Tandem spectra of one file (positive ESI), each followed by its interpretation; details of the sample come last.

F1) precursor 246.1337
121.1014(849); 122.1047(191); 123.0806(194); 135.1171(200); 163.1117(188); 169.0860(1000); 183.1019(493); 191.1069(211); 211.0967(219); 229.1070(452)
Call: Peaks explained: 229.1070 C11H17O5+, 183.1019 C10H15O3+, 169.0860 C9H13O3+, 121.1014 C9H13+. C11H20NO5+; most likely C11H16O5 as [M+NH4]+. No structure assigned. (p = 0.91). Elutes at 2.6 min.

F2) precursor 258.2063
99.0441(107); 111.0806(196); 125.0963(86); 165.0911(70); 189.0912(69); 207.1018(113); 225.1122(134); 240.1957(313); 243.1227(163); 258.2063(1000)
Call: Fragment formulas: 240.1957 C14H26NO2+, 111.0806 C7H11O+, 99.0441 C5H7O2+. C14H28NO3+; most likely C14H27NO3 as [M+H]+. No structure assigned. (p = 0.90). Elutes at 2.6 min.
Possible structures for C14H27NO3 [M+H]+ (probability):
CC1NC(CCCCCCCC(=O)O)CCC1O, p=12%
not listed, p=88%

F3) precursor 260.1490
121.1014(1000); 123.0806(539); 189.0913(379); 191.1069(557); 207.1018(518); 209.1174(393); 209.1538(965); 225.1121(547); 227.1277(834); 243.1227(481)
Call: C12H22NO5+; most likely C12H18O5 as [M+NH4]+. No structure assigned. (p = 0.93). Elutes at 2.6 min.

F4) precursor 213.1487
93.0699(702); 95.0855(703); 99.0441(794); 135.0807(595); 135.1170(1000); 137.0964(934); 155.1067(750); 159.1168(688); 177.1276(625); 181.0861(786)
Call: Fragments: 155.1067 C9H15O2+, 137.0964 C9H13O+, 135.1170 C10H15+, 99.0441 C5H7O2+, 95.0855 C7H11+, 93.0699 C7H9+. Composition C12H21O3+; not identified further. (p = 1.00). Elutes at 2.6 min.

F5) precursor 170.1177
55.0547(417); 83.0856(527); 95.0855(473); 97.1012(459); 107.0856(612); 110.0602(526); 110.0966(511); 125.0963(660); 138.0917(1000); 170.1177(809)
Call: Composition C9H16NO2+; not identified further. (p = 1.00). Elutes at 2.5 min.

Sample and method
Source: Homo sapiens
Instrument: Q Exactive
Study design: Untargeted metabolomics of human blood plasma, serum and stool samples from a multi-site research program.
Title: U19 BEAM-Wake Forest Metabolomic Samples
